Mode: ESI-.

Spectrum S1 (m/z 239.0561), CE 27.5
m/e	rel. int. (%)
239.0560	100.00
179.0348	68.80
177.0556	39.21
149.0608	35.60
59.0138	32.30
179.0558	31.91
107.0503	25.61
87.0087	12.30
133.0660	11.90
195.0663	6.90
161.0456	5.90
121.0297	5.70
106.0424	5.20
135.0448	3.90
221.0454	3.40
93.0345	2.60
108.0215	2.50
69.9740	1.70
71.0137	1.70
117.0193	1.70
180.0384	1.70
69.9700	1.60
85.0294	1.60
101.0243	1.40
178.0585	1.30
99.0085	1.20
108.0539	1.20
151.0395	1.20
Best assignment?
Ion formula C11H11O6-; adduct and structure open. Class: Phenylpropanoic acids. (p = 1.00).
Annotated peaks: m/z 59.0138 C2H3O2- loss of C9H8O4; m/z 87.0087 C3H3O3- loss of C8H8O3; m/z 107.0503 C7H7O- loss of C4H4O5; m/z 121.0297 C7H5O2- loss of C4H6O4; m/z 133.0660 C9H9O- loss of C2H2O5; m/z 135.0448 C8H7O2- loss of C3H4O4; m/z 149.0608 C9H9O2- loss of C2H2O4; m/z 177.0556 C10H9O3- loss of CH2O3; m/z 179.0348 C9H7O4- loss of C2H4O2; m/z 195.0663 C10H11O4- loss of CO2; m/z 221.0454 C11H9O5- loss of H2O; m/z 239.0560 C11H11O6- (precursor)

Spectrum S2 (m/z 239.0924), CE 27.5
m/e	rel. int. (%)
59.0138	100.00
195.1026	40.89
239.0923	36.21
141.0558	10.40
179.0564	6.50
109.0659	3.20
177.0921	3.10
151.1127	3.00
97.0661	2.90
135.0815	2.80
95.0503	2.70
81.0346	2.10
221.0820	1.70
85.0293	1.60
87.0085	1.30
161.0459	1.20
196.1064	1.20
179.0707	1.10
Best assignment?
C12H15O5-; most likely C12H16O5 as [M-H]-. No structure assigned. (p = 0.99).
Possible structures for C12H16O5 [M-H]- (probability): O=C(O)CC=CCC1C(=O)CCC1CC(=O)O (in silico): 12%; 2-carboxyethyl-5-furanpentanoic acid, O=C(O)CCCCc1ccc(CCC(=O)O)o1: 7%; O=C(O)CC1CCC2OC3CC2(CCC3=O)O1: 7%; O=C(O)CC1CCC2OC3CC2(CC2OC23)O1: 5%; 3-methyl-5-carboxypropyl-2-furanpropanoic acid, Cc1cc(CCCC(=O)O)oc1CCC(=O)O: 3%; not listed: 66%
Annotated peaks: m/z 59.0138 C2H3O2- loss of C10H12O3; m/z 141.0558 C7H9O3- loss of C5H6O2; m/z 195.1026 C11H15O3- loss of CO2; m/z 239.0923 C12H15O5- (precursor)

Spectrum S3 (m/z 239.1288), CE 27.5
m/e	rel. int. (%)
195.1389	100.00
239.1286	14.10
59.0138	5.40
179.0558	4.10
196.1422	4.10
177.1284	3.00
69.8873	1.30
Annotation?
C13H19O4-; most likely C13H20O4 as [M-H]-. No structure assigned. (p = 0.98).
Annotated peaks: m/z 59.0138 C2H3O2- loss of C11H16O2; m/z 195.1389 C12H19O2- loss of CO2; m/z 239.1286 C13H19O4- (precursor)

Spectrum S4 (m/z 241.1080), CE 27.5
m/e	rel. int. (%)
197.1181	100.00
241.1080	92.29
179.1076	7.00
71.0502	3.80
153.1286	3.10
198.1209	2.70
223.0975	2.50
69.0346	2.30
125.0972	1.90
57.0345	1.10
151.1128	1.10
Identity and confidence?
Ion formula C12H17O5-; adduct and structure open. (p = 1.00).
Annotated peaks: m/z 179.1076 C11H15O2- loss of CH2O3; m/z 197.1181 C11H17O3- loss of CO2; m/z 241.1080 C12H17O5- (precursor)

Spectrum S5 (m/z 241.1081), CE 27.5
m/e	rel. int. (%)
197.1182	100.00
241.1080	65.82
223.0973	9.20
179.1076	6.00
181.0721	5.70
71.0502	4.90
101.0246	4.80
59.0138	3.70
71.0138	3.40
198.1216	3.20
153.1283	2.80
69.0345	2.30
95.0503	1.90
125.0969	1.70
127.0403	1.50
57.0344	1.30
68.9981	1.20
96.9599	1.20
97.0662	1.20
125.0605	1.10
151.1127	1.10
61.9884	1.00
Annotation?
Ion formula C12H17O5-; adduct and structure open. (p = 1.00).
Annotated peaks: m/z 71.0502 C4H7O- loss of C8H10O4; m/z 101.0246 C4H5O3- loss of C8H12O2; m/z 179.1076 C11H15O2- loss of CH2O3; m/z 197.1182 C11H17O3- loss of CO2; m/z 241.1080 C12H17O5- (precursor)

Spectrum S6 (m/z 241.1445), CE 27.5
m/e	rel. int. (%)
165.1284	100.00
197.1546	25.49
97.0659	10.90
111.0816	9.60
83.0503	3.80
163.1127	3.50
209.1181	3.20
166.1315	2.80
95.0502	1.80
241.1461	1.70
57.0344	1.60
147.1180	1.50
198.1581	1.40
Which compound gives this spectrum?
C13H21O4-; most likely C13H22O4 as [M-H]-. No structure assigned. (p = 0.99).
Annotated peaks: m/z 97.0659 C6H9O- loss of C7H12O3; m/z 111.0816 C7H11O- loss of C6H10O3; m/z 165.1284 C11H17O- loss of C2H4O3; m/z 197.1546 C12H21O2- loss of CO2; m/z 241.1461 C13H21O4- (precursor)

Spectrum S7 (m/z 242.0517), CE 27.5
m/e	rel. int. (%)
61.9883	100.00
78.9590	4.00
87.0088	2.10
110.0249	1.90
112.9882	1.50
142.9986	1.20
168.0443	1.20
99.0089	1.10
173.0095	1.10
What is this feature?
Formula only (level 4): ion C6H12NO9-; adduct uncertain.

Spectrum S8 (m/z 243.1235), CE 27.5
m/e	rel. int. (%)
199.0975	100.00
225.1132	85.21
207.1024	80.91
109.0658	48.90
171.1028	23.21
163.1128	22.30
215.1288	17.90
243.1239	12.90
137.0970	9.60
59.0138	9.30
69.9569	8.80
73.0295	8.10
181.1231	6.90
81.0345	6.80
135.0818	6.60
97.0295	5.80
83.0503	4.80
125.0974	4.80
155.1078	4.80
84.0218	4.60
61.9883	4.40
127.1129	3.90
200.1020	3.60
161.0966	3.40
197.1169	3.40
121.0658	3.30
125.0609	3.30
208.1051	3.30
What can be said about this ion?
Ion formula C12H19O5-; adduct and structure open. (p = 1.00).
Annotated peaks: m/z 59.0138 C2H3O2- loss of C10H16O3; m/z 73.0295 C3H5O2- loss of C9H14O3; m/z 81.0345 C5H5O- loss of C7H14O4; m/z 83.0503 C5H7O- loss of C7H12O4; m/z 97.0295 C5H5O2- loss of C7H14O3; m/z 109.0658 C7H9O- loss of C5H10O4; m/z 125.0974 C8H13O- loss of C4H6O4; m/z 135.0818 C9H11O- loss of C3H8O4; m/z 137.0970 C9H13O- loss of C3H6O4; m/z 155.1078 C9H15O2- loss of C3H4O3; m/z 163.1128 C11H15O- loss of CH4O4; m/z 171.1028 C9H15O3- loss of C3H4O2; m/z 181.1231 C11H17O2- loss of CH2O3; m/z 199.0975 C10H15O4- loss of C2H4O; m/z 207.1024 C12H15O3- loss of 2 H2O; m/z 215.1288 C11H19O4- loss of CO; m/z 225.1132 C12H17O4- loss of H2O; m/z 243.1239 C12H19O5- (precursor)

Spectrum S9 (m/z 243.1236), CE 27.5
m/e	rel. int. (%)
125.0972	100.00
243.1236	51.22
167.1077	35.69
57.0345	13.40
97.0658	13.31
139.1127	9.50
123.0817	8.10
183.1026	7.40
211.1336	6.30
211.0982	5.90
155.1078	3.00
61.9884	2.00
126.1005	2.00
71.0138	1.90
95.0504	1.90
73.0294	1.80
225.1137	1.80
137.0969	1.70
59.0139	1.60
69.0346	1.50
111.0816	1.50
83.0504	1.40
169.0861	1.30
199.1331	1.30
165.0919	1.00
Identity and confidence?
Ion formula C12H19O5-; adduct and structure open. (p = 1.00).
Annotated peaks: m/z 57.0345 C3H5O- loss of C9H14O4; m/z 97.0658 C6H9O- loss of C6H10O4; m/z 123.0817 C8H11O- loss of C4H8O4; m/z 125.0972 C8H13O- loss of C4H6O4; m/z 139.1127 C9H15O- loss of C3H4O4; m/z 167.1077 C10H15O2- loss of C2H4O3; m/z 183.1026 C10H15O3- loss of C2H4O2; m/z 211.0982 C11H15O4- loss of CH4O; m/z 243.1236 C12H19O5- (precursor)

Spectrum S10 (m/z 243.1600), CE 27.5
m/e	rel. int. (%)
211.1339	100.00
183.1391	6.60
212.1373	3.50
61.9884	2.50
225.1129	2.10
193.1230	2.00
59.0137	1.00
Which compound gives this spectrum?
Ion formula C13H23O4-; adduct and structure open. (p = 1.00).
Annotated peaks: m/z 183.1391 C11H19O2- loss of C2H4O2; m/z 211.1339 C12H19O3- loss of CH4O

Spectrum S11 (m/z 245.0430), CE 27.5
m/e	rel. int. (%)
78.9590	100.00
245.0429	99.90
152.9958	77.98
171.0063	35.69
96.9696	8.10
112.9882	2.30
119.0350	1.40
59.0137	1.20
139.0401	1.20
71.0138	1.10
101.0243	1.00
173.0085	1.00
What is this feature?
Ion formula C6H14O8P-; adduct and structure open. (p = 1.00).
Annotated peaks: m/z 78.9590 O3P- loss of C6H14O5; m/z 96.9696 H2O4P- loss of C6H12O4; m/z 152.9958 C3H6O5P- loss of C3H8O3; m/z 171.0063 C3H8O6P- loss of C3H6O2; m/z 245.0429 C6H14O8P- (precursor)

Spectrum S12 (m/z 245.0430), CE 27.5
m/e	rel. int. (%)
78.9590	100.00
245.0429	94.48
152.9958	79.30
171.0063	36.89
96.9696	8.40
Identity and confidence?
Ion formula C6H14O8P-; adduct and structure open. (p = 1.00).
Annotated peaks: m/z 78.9590 O3P- loss of C6H14O5; m/z 96.9696 H2O4P- loss of C6H12O4; m/z 152.9958 C3H6O5P- loss of C3H8O3; m/z 171.0063 C3H8O6P- loss of C3H6O2; m/z 245.0429 C6H14O8P- (precursor)

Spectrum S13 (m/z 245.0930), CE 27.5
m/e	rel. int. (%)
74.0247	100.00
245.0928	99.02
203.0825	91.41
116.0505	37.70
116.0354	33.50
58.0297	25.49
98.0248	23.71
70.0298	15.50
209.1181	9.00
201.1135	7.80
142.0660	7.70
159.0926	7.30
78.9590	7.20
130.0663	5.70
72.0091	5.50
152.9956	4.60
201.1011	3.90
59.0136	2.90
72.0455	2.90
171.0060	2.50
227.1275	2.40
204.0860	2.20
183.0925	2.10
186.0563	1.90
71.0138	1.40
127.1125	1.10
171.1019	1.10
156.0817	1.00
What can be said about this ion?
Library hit: N-Acetyltryptophan; C13H14N2O3; [M-H]-; CC(=O)NC(Cc1c[nH]c2ccccc12)C(=O)O. (Organic acids and derivatives > Carboxylic acids and derivatives). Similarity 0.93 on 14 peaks.
Annotated peaks: m/z 58.0297 C2H4NO- loss of C11H9NO2; m/z 70.0298 C3H4NO- loss of C10H9NO2; m/z 72.0091 C2H2NO2- loss of C11H11NO; m/z 72.0455 C3H6NO- loss of C10H7NO2; m/z 74.0247 C2H4NO2- glycinate; m/z 98.0248 C4H4NO2- loss of C9H9NO; m/z 116.0354 C4H6NO3- (piece *C(NC(C)=O)C(=O)O); m/z 116.0505 C8H6N- (piece *c1c[nH]c2ccccc12); m/z 130.0663 C9H8N- (piece *Cc1c[nH]c2ccccc12); m/z 142.0660 C10H8N- loss of C3H5NO3; m/z 159.0926 C10H11N2- loss of C3H2O3; m/z 186.0563 C11H8NO2- (piece *C(Cc1c[nH]c2ccccc12)C(=O)O); m/z 203.0825 C11H11N2O2- loss of C2H2O; m/z 245.0928 C13H13N2O3- (precursor)

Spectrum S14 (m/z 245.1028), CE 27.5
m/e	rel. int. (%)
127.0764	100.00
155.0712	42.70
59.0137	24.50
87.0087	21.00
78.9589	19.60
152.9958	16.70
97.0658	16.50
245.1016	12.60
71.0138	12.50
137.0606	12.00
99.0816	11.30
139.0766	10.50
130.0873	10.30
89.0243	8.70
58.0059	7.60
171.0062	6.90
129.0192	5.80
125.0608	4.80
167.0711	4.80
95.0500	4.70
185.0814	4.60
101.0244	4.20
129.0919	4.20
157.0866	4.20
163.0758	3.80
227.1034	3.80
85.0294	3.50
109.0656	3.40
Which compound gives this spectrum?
Ion formula C11H17O6-; adduct and structure open. (p = 1.00).
Annotated peaks: m/z 59.0137 C2H3O2- loss of C9H14O4; m/z 71.0138 C3H3O2- loss of C8H14O4; m/z 87.0087 C3H3O3- loss of C8H14O3; m/z 89.0243 C3H5O3- loss of C8H12O3; m/z 95.0500 C6H7O- loss of C5H10O5; m/z 97.0658 C6H9O- loss of C5H8O5; m/z 99.0816 C6H11O- loss of C5H6O5; m/z 101.0244 C4H5O3- loss of C7H12O3; m/z 125.0608 C7H9O2- loss of C4H8O4; m/z 127.0764 C7H11O2- loss of C4H6O4; m/z 129.0192 C5H5O4- loss of C6H12O2; m/z 129.0919 C7H13O2- loss of C4H4O4; m/z 137.0606 C8H9O2- loss of C3H8O4; m/z 139.0766 C8H11O2- loss of C3H6O4; m/z 155.0712 C8H11O3- loss of C3H6O3; m/z 157.0866 C8H13O3- loss of C3H4O3; m/z 167.0711 C9H11O3- loss of C2H6O3; m/z 245.1016 C11H17O6- (precursor)

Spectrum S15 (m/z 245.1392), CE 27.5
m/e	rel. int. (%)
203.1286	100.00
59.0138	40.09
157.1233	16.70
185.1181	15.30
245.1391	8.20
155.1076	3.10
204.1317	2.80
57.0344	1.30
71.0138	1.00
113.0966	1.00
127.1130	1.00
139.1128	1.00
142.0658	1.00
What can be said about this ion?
Ion formula C12H21O5-; adduct and structure open. (p = 1.00).
Annotated peaks: m/z 59.0138 C2H3O2- loss of C10H18O3; m/z 157.1233 C9H17O2- loss of C3H4O3; m/z 185.1181 C10H17O3- loss of C2H4O2; m/z 203.1286 C10H19O4- loss of C2H2O; m/z 245.1391 C12H21O5- (precursor)

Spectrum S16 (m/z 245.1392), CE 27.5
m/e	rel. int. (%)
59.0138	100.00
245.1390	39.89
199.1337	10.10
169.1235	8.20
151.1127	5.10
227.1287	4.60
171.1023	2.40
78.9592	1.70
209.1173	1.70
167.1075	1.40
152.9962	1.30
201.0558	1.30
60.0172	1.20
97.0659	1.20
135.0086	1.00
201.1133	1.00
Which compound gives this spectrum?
Ion formula C12H21O5-; adduct and structure open. (p = 0.99).
Annotated peaks: m/z 59.0138 C2H3O2- loss of C10H18O3; m/z 151.1127 C10H15O- loss of C2H6O4; m/z 169.1235 C10H17O2- loss of C2H4O3; m/z 199.1337 C11H19O3- loss of CH2O2; m/z 227.1287 C12H19O4- loss of H2O; m/z 245.1390 C12H21O5- (precursor)

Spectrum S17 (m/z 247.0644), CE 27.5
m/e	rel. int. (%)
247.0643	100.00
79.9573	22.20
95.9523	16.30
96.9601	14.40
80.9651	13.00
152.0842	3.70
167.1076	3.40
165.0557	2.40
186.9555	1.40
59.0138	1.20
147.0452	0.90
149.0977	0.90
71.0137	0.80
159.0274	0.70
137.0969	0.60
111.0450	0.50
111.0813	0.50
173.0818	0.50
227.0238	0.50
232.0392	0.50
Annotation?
C10H15O5S-; most likely C10H16O5S as [M-H]-. No structure assigned. (p = 0.86).
Annotated peaks: m/z 59.0138 C2H3O2- loss of C8H12O3S; m/z 80.9651 HO3S- loss of C10H14O2; m/z 96.9601 HO4S- loss of C10H14O; m/z 147.0452 C9H7O2- loss of CH8O3S; m/z 149.0977 C10H13O- loss of H2O4S; m/z 152.0842 C9H12O2-•; m/z 165.0557 C9H9O3- loss of CH6O2S; m/z 167.1076 C10H15O2- loss of SO3; m/z 247.0643 C10H15O5S- (precursor)

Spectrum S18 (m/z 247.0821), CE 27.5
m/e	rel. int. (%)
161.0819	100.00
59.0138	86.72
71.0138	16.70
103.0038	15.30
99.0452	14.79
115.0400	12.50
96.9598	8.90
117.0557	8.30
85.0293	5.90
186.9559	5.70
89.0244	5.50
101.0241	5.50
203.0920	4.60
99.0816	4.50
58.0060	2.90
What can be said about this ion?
C10H15O7-; most likely C10H16O7 as [M-H]-. No structure assigned. (p = 0.98).
Annotated peaks: m/z 59.0138 C2H3O2- loss of C8H12O5; m/z 71.0138 C3H3O2- loss of C7H12O5; m/z 85.0293 C4H5O2- loss of C6H10O5; m/z 89.0244 C3H5O3- loss of C7H10O4; m/z 99.0452 C5H7O2- loss of C5H8O5; m/z 99.0816 C6H11O- loss of C4H4O6; m/z 101.0241 C4H5O3- loss of C6H10O4; m/z 103.0038 C3H3O4- loss of C7H12O3; m/z 115.0400 C5H7O3- loss of C5H8O4; m/z 117.0557 C5H9O3- loss of C5H6O4; m/z 161.0819 C7H13O4- loss of C3H2O3

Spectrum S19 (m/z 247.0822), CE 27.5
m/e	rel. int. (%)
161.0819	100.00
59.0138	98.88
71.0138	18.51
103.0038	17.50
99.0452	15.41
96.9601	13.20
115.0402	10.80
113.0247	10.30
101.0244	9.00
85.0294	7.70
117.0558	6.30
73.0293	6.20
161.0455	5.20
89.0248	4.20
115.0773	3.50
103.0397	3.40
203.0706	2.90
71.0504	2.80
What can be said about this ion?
C10H15O7-; most likely C10H16O7 as [M-H]-. No structure assigned. (p = 0.97).
Annotated peaks: m/z 59.0138 C2H3O2- loss of C8H12O5; m/z 71.0138 C3H3O2- loss of C7H12O5; m/z 73.0293 C3H5O2- loss of C7H10O5; m/z 85.0294 C4H5O2- loss of C6H10O5; m/z 89.0248 C3H5O3- loss of C7H10O4; m/z 99.0452 C5H7O2- loss of C5H8O5; m/z 101.0244 C4H5O3- loss of C6H10O4; m/z 103.0038 C3H3O4- loss of C7H12O3; m/z 113.0247 C5H5O3- loss of C5H10O4; m/z 115.0402 C5H7O3- loss of C5H8O4; m/z 117.0558 C5H9O3- loss of C5H6O4; m/z 161.0455 C6H9O5- loss of C4H6O2; m/z 161.0819 C7H13O4- loss of C3H2O3

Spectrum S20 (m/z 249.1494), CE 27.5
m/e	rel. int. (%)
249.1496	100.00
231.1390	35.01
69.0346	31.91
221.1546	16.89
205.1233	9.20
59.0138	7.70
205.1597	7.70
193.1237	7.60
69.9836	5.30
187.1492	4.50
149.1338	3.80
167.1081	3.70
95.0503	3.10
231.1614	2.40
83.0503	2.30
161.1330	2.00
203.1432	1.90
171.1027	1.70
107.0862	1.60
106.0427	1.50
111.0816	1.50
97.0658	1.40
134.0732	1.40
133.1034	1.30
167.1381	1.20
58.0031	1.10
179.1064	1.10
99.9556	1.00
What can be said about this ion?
Ion formula C15H21O3-; adduct and structure open. Class: Fatty Acyls. (p = 1.00).
Annotated peaks: m/z 59.0138 C2H3O2- loss of C13H18O; m/z 69.0346 C4H5O- loss of C11H16O2; m/z 83.0503 C5H7O- loss of C10H14O2; m/z 95.0503 C6H7O- loss of C9H14O2; m/z 107.0862 C8H11- loss of C7H10O3; m/z 111.0816 C7H11O- loss of C8H10O2; m/z 149.1338 C11H17- loss of C4H4O3; m/z 167.1081 C10H15O2- loss of C5H6O; m/z 171.1027 C9H15O3- loss of C6H6; m/z 187.1492 C14H19- loss of CH2O3; m/z 193.1237 C12H17O2- loss of C3H4O; m/z 205.1233 C13H17O2- loss of C2H4O; m/z 205.1597 C14H21O- loss of CO2; m/z 221.1546 C14H21O2- loss of CO; m/z 231.1390 C15H19O2- loss of H2O; m/z 249.1496 C15H21O3- (precursor)

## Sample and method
Species named by the depositors: Boehmeria nivea
MS platform: Q Exactive
Study: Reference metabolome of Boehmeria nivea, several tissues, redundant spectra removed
